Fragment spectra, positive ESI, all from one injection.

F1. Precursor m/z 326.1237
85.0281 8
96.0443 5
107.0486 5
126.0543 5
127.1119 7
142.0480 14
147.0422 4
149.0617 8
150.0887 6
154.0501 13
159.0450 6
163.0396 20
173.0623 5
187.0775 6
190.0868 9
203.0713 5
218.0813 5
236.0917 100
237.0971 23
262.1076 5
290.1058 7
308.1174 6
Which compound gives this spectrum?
Ion formula C15H20NO7+; adduct and structure open. Elutes at 2.1 min.
Peaks: 262.1076 C14H16NO4+; 236.0917 C12H14NO4+; 218.0813 C12H12NO3+; 190.0868 C11H12NO2+; 163.0396 C9H7O3+; 154.0501 C7H8NO3+; 127.1119 C8H15O+; 126.0543 C6H8NO2+; 107.0486 C7H7O+; 96.0443 C5H6NO+; 85.0281 C4H5O2+

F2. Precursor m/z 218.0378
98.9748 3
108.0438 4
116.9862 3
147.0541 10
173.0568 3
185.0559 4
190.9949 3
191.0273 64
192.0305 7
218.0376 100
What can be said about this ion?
C10H7N3OS, seen as [M+H]+. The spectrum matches 5-Hydroxythiabendazole, Oc1ccc2nc(-c3cscn3)[nH]c2c1 (MSI level 2). Compound class: Benzimidazoles. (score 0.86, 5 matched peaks). Elutes at 2.3 min.
Peaks: 218.0376 C10H8N3OS+ (precursor); 191.0273 C9H7N2OS+; 108.0438 C6H6NO+

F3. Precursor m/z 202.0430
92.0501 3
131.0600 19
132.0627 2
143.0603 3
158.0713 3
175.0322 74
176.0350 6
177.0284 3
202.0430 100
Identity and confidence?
[M+H]+, C10H7N3S, c1ccc2[nH]c(-c3cscn3)nc2c1, Thiabendazole [level 2]. Compound class: Organoheterocyclic compounds > Benzimidazoles. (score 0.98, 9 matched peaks). Elutes at 2.9 min.
Peaks: 202.0430 C10H8N3S+ (precursor); 175.0322 C9H7N2S+; 158.0713 C9H8N3+; 143.0603 C9H7N2+; 131.0600 C8H7N2+; 92.0501 C6H6N+

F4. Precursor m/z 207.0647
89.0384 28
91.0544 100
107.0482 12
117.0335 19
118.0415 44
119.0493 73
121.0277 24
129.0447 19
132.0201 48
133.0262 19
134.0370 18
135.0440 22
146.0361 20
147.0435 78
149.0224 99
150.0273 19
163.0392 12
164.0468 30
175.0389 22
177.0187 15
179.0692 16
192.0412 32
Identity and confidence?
Ion formula C11H11O4+; adduct and structure open. Likely class: Cinnamic acids and derivatives. Elutes at 3.1 min.
Peaks: 192.0412 C10H8O4+•; 179.0692 C10H11O3+; 177.0187 C9H5O4+; 175.0389 C10H7O3+; 164.0468 C9H8O3+•; 163.0392 C9H7O3+; 149.0224 C8H5O3+; 147.0435 C9H7O2+; 146.0361 C9H6O2+•; 135.0440 C8H7O2+; 134.0370 C8H6O2+•; 121.0277 C7H5O2+; 119.0493 C8H7O+; 118.0415 C8H6O+•; 117.0335 C8H5O+; 107.0482 C7H7O+; 91.0544 C7H7+; 89.0384 C7H5+

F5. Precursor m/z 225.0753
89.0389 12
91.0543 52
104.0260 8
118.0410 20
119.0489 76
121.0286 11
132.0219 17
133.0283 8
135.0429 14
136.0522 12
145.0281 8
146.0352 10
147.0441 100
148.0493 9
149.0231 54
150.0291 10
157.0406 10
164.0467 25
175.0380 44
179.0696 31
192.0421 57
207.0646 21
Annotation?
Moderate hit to Sinapic acid, COc1cc(C=CC(=O)O)cc(OC)c1O; C11H12O5 as [M+H]+. The formula is firmer than the structure. Compound class: Cinnamic acids and derivatives. Elutes at 3.1 min.
Peaks: 207.0646 C11H11O4+; 192.0421 C10H8O4+•; 179.0696 C10H11O3+; 175.0380 C10H7O3+; 164.0467 C9H8O3+•; 149.0231 C8H5O3+; 147.0441 C9H7O2+; 146.0352 C9H6O2+•; 145.0281 C9H5O2+; 121.0286 C7H5O2+; 119.0489 C8H7O+; 118.0410 C8H6O+•; 91.0543 C7H7+; 89.0389 C7H5+

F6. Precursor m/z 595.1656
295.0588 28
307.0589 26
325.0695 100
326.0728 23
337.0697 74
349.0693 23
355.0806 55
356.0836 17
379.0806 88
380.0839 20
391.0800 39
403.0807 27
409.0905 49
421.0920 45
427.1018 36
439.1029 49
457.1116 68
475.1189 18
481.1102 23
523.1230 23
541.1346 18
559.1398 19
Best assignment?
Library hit: Vicenin 2; C27H30O15; [M+H]+; O=c1cc(-c2ccc(O)cc2)oc2c(C3OC(CO)C(O)C(O)C3O)c(O)c(C3OC(CO)C(O)C(O)C3O)c(O)c12. The isomer 5,7-dihydroxy-3-(4-hydroxyphenyl)-6,8-bis[3,4,5-trihydroxy-6-(hydroxymethyl)oxan-2-yl]chromen-4-one (O=c1c(-c2ccc(O)cc2)coc2c(C3OC(CO)C(O)C(O)C3O)c(O)c(C3OC(CO)C(O)C(O)C3O)c(O)c12) fits about as well. Class: Phenylpropanoids and polyketides > Flavonoids. Elutes at 3.2 min.
Peaks: 541.1346 C27H25O12+; 523.1230 C27H23O11+; 457.1116 C23H21O10+; 427.1018 C22H19O9+; 355.0806 C19H15O7+; 337.0697 C19H13O6+; 325.0695 C18H13O6+; 307.0589 C18H11O5+; 295.0588 C17H11O5+

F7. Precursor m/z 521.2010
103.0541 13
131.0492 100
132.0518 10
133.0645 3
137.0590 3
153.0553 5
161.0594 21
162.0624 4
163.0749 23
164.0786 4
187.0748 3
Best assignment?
Ion formula C26H33O11+; adduct and structure open. Elutes at 3.2 min.
Peaks: 163.0749 C10H11O2+; 161.0594 C10H9O2+; 153.0553 C8H9O3+; 131.0492 C9H7O+; 103.0541 C8H7+

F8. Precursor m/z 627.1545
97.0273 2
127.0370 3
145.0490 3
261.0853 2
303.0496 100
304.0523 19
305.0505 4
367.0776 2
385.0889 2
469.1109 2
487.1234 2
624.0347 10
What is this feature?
Ion formula C27H31O17+; adduct and structure open. Likely class: Flavonoids. Elutes at 3.3 min.
Peaks: 305.0505 C11H13O10+; 303.0496 C15H11O7+
Chance of each structure: Delphinidin 3,5-diglucoside, OCC1OC(Oc2cc3c(OC4OC(CO)C(O)C(O)C4O)cc(O)cc3[o+]c2-c2cc(O)c(O)c(O)c2)C(O)C(O)C1O as [M]+ (18%); q-Gal-glu, O=c1c(OC2OC(CO)C(O)C(O)C2O)c(-c2ccc(O)c(O)c2)oc2cc(OC3OC(CO)C(O)C(O)C3O)cc(O)c12 as [M+H]+ (8%); none of these (74%)

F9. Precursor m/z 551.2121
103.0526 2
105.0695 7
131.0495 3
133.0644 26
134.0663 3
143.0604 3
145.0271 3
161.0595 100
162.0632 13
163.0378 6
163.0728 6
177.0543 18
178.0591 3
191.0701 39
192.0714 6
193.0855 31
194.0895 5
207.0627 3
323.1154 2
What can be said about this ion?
Ion formula C27H35O12+; adduct and structure open. Elutes at 3.4 min.
Peaks: 193.0855 C11H13O3+; 191.0701 C11H11O3+; 177.0543 C10H9O3+; 163.0378 C9H7O3+; 161.0595 C10H9O2+; 133.0644 C9H9O+; 105.0695 C8H9+

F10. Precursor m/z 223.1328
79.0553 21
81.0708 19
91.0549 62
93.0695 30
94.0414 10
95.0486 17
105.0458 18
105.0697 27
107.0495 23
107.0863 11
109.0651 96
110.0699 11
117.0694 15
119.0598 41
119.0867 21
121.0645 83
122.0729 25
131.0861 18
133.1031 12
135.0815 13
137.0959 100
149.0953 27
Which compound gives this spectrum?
C13H19O3+; most likely C13H18O3 as [M+H]+. No structure assigned. Elutes at 3.4 min.
Peaks: 149.0953 C10H13O+; 137.0959 C9H13O+; 131.0861 C10H11+; 122.0729 C8H10O+•; 121.0645 C8H9O+; 117.0694 C9H9+; 109.0651 C7H9O+; 107.0863 C8H11+; 107.0495 C7H7O+; 105.0697 C8H9+; 95.0486 C6H7O+; 94.0414 C6H6O+•; 93.0695 C7H9+; 91.0549 C7H7+

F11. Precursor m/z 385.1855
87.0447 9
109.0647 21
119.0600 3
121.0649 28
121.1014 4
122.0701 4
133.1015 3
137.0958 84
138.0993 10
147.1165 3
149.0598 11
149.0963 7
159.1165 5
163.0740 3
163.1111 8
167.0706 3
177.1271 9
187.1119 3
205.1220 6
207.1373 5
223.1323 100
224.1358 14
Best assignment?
C19H29O8+; most likely C19H28O8 as [M+H]+. No structure assigned. Elutes at 3.5 min.
Peaks: 223.1323 C13H19O3+; 207.1373 C13H19O2+; 205.1220 C13H17O2+; 177.1271 C12H17O+; 163.1111 C11H15O+; 159.1165 C12H15+; 149.0963 C10H13O+; 149.0598 C9H9O2+; 137.0958 C9H13O+; 121.0649 C8H9O+; 109.0647 C7H9O+; 87.0447 C4H7O2+
Chance of each structure for C19H28O8 [M+H]+: CC1=CC(=O)CC(C)(C)C1C=CC(=O)COC1OC(CO)C(O)C(O)C1O (in silico) (10%); Excoecarioside B, CC1C=CC2(O1)C(COC1OC(CO)C(O)C(O)C1O)=CC(=O)CC2(C)C (7%); none of these (83%)

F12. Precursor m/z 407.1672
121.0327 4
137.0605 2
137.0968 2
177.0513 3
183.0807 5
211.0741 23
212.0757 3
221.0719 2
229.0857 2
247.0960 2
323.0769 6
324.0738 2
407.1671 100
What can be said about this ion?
C19H28NaO8+; most likely C19H28O8 as [M+Na]+. No structure assigned. Another ion of the same compound would help confirm this. Elutes at 3.5 min.
Peaks: 407.1671 C19H28NaO8+ (precursor); 247.0960 C14H15O4+; 211.0741 C14H11O2+; 183.0807 C13H11O+; 177.0513 C8H10NaO3+; 137.0968 C9H13O+; 137.0605 C8H9O2+

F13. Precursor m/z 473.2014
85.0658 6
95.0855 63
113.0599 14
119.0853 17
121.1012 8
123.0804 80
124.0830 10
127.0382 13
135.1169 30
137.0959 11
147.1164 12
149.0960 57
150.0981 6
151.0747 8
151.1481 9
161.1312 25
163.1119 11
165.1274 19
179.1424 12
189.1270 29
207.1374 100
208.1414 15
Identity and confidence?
Ion formula C22H33O11+; adduct and structure open. Elutes at 3.5 min.
Peaks: 207.1374 C13H19O2+; 189.1270 C13H17O+; 179.1424 C12H19O+; 165.1274 C11H17O+; 163.1119 C11H15O+; 151.1481 C11H19+; 151.0747 C9H11O2+; 149.0960 C10H13O+; 147.1164 C11H15+; 137.0959 C9H13O+; 135.1169 C10H15+; 127.0382 C6H7O3+; 123.0804 C8H11O+; 121.1012 C9H13+; 119.0853 C9H11+; 113.0599 C6H9O2+; 95.0855 C7H11+

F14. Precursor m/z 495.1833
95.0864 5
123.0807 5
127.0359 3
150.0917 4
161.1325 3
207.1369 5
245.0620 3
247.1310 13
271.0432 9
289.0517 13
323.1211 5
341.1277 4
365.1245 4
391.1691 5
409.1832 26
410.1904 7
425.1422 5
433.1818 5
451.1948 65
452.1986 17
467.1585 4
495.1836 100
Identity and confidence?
C22H32NaO11+; most likely C22H32O11 as [M+Na]+. No structure assigned. Elutes at 3.5 min.
Peaks: 495.1836 C22H32NaO11+ (precursor); 451.1948 C21H32NaO9+; 433.1818 C21H30NaO8+; 410.1904 C19H31NaO8+•; 409.1832 C19H30NaO8+; 289.0517 C9H14NaO9+; 247.1310 C13H20NaO3+; 245.0620 C8H14NaO7+; 207.1369 C13H19O2+; 161.1325 C12H17+; 127.0359 C4H8NaO3+; 123.0807 C8H11O+

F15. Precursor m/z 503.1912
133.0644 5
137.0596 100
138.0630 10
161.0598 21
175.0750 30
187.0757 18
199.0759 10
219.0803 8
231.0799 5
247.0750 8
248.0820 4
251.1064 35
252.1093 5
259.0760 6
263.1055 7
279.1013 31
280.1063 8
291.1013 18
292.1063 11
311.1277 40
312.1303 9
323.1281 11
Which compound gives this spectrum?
Level 2: Dehydrodiconiferyl alcohol 4-O-beta-D-glucopyranoside | C26H32O11 | [M+H-H2O]+ | OC1C(Oc2ccc(C3Oc4c(OC)cc(C=CCO)cc4C3CO)cc2OC)OC(CO)C(O)C1O No standard was run, so an isomer is possible. Class: Phenylpropanoids and polyketides > 2-arylbenzofuran flavonoids. Elutes at 3.6 min.
Peaks: 323.1281 C20H19O4+; 311.1277 C19H19O4+; 291.1013 C19H15O3+; 279.1013 C18H15O3+; 263.1055 C18H15O2+; 259.0760 C18H11O2+; 251.1064 C17H15O2+; 247.0750 C17H11O2+; 231.0799 C17H11O+; 219.0803 C16H11O+; 199.0759 C13H11O2+; 187.0757 C12H11O2+; 175.0750 C11H11O2+; 161.0598 C10H9O2+; 137.0596 C8H9O2+; 133.0644 C9H9O+

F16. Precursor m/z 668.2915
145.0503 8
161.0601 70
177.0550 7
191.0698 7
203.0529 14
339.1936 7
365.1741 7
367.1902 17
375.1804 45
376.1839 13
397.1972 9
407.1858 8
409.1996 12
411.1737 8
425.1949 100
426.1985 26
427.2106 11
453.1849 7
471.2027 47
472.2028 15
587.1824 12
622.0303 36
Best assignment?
Ion formula C32H46NO14+; adduct and structure open. Elutes at 3.6 min.
Peaks: 472.2028 C18H34NO13+; 471.2027 C29H29NO5+•; 427.2106 C25H31O6+; 425.1949 C25H29O6+; 409.1996 C25H29O5+; 375.1804 C21H27O6+; 367.1902 C23H27O4+; 365.1741 C23H25O4+; 191.0698 C11H11O3+; 177.0550 C10H9O3+; 161.0601 C10H9O2+; 145.0503 C6H9O4+

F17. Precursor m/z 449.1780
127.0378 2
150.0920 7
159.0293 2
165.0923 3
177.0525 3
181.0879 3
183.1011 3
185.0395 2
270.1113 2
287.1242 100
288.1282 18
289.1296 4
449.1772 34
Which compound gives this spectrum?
C21H30NaO9+; most likely C21H30O9 as [M+Na]+. No structure assigned. Elutes at 3.7 min.
Peaks: 449.1772 C21H30NaO9+ (precursor); 287.1242 C15H20NaO4+

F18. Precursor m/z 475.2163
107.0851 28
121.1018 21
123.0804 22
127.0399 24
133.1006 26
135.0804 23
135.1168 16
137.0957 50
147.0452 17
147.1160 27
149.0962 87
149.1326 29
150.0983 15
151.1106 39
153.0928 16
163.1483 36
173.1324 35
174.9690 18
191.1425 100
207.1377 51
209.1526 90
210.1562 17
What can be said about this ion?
Ion formula C22H35O11+; adduct and structure open. Elutes at 3.7 min.
Peaks: 209.1526 C13H21O2+; 207.1377 C13H19O2+; 191.1425 C13H19O+; 173.1324 C13H17+; 163.1483 C12H19+; 151.1106 C10H15O+; 149.1326 C11H17+; 149.0962 C10H13O+; 147.1160 C11H15+; 137.0957 C9H13O+; 135.1168 C10H15+; 135.0804 C9H11O+; 133.1006 C10H13+; 123.0804 C8H11O+; 121.1018 C9H13+; 107.0851 C8H11+

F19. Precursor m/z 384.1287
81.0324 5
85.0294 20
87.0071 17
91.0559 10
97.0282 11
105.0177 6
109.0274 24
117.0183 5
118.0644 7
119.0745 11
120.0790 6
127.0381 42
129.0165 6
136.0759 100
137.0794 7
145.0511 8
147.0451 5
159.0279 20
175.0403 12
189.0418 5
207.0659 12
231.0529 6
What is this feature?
Ion formula C17H22NO9+; adduct and structure open. Elutes at 3.7 min.
Peaks: 207.0659 C11H11O4+; 159.0279 C6H7O5+; 136.0759 C8H10NO+; 127.0381 C6H7O3+; 118.0644 C8H8N+; 117.0183 C4H5O4+; 109.0274 C6H5O2+; 105.0177 C3H5O4+; 97.0282 C5H5O2+; 87.0071 C3H3O3+; 81.0324 C5H5O+

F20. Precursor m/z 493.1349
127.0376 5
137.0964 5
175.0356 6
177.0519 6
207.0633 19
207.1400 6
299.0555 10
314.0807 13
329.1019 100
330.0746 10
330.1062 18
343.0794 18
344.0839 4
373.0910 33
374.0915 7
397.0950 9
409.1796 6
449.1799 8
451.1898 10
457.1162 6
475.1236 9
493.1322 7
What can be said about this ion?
Unknown. Elutes at 3.7 min.

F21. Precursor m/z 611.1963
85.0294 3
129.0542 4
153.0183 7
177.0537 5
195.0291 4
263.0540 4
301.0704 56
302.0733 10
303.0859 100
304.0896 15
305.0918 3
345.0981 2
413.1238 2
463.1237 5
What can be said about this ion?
[M+H]+ of C28H34O15. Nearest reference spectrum Hesperidin, c1(C2CC(=O)c3c(O)cc(OC4OC(COC5OC(C)C(O)C(O)C5O)C(O)C(O)C4O)cc3O2)ccc(OC)c(O)c1; the fit is partial, so an isomer is as likely. Could also be Neohesperidin (COc1ccc(C2CC(=O)c3c(O)cc(OC4OC(CO)C(O)C(O)C4OC4OC(C)C(O)C(O)C4O)cc3O2)cc1O). Belongs to Phenylpropanoids and polyketides > Flavonoids. Elutes at 3.8 min.
Peaks: 413.1238 C22H21O8+; 303.0859 C16H15O6+; 301.0704 C16H13O6+; 263.0540 C13H11O6+; 195.0291 C9H7O5+; 177.0537 C10H9O3+; 153.0183 C7H5O4+; 129.0542 C6H9O3+

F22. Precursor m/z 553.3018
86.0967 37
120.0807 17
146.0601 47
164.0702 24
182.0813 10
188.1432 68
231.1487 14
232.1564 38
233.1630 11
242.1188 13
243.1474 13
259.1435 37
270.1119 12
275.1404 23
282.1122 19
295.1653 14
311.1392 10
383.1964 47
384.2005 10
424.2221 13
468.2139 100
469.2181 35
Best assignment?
Ion formula C30H41N4O6+; adduct and structure open. Elutes at 3.8 min.
Peaks: 468.2139 C25H30N3O6+; 424.2221 C24H30N3O4+; 383.1964 C22H27N2O4+; 311.1392 C18H19N2O3+; 295.1653 C15H23N2O4+; 282.1122 C17H16NO3+; 275.1404 C18H17N3+•; 270.1119 C16H16NO3+; 259.1435 C15H19N2O2+; 232.1564 C14H20N2O+•; 231.1487 C14H19N2O+; 188.1432 C13H18N+; 182.0813 C9H12NO3+; 164.0702 C9H10NO2+; 146.0601 C9H8NO+; 120.0807 C8H10N+; 86.0967 C5H12N+

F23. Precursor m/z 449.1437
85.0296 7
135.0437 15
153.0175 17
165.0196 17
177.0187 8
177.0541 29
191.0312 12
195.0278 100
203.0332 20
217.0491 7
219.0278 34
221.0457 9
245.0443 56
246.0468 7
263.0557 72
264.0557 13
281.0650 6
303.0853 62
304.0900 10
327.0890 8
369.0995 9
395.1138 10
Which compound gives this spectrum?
C22H25O10+; most likely C22H24O10 as [M+H]+. No structure assigned. Likely class: Flavonoids. Elutes at 3.8 min.
Peaks: 303.0853 C16H15O6+; 281.0650 C13H13O7+; 263.0557 C13H11O6+; 245.0443 C13H9O5+; 219.0278 C11H7O5+; 217.0491 C12H9O4+; 203.0332 C11H7O4+; 195.0278 C9H7O5+; 177.0541 C10H9O3+; 177.0187 C9H5O4+; 153.0175 C7H5O4+; 135.0437 C8H7O2+

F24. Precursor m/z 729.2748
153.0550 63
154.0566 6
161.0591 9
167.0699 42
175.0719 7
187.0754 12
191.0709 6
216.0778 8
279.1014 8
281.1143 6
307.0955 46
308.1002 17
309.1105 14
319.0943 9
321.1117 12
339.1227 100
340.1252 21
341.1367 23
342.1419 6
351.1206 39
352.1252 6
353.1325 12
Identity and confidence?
Ion formula C37H45O15+; adduct and structure open. Elutes at 3.9 min.
Peaks: 353.1325 C28H17+; 341.1367 C20H21O5+; 339.1227 C20H19O5+; 321.1117 C20H17O4+; 307.0955 C19H15O4+; 279.1014 C18H15O3+; 191.0709 C11H11O3+; 187.0754 C12H11O2+; 167.0699 C9H11O3+; 161.0591 C10H9O2+; 153.0550 C8H9O3+

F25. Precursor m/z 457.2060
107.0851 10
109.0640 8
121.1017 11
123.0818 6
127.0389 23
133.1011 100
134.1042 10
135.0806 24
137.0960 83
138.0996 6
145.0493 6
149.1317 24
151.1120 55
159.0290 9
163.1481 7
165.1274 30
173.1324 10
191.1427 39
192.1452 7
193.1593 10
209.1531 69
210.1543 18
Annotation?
C22H33O10+; most likely C22H32O10 as [M+H]+. No structure assigned. Likely class: Fatty Acyls. Elutes at 3.9 min.
Peaks: 209.1531 C13H21O2+; 193.1593 C13H21O+; 191.1427 C13H19O+; 173.1324 C13H17+; 165.1274 C11H17O+; 163.1481 C12H19+; 159.0290 C6H7O5+; 151.1120 C10H15O+; 149.1317 C11H17+; 145.0493 C6H9O4+; 137.0960 C9H13O+; 135.0806 C9H11O+; 133.1011 C10H13+; 127.0389 C6H7O3+; 121.1017 C9H13+; 109.0640 C7H9O+; 107.0851 C8H11+
Chance of each structure for C22H32O10 [M+H]+: CC1=CC(=O)CC(C)(C)C1C=CC(C)OC1OC(COC(=O)CC(=O)O)C(O)C(O)C1O (in silico) (19%); none of these (81%)

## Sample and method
Source given for the study: food metagenome
MS platform: maXis
Preparation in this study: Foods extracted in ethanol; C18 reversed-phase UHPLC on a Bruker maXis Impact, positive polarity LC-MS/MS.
Extract: ethanol
Material: food
Dose: 10x dilution
Method: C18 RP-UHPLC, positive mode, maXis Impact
Title: FOOD Project - Plate 1
MassIVE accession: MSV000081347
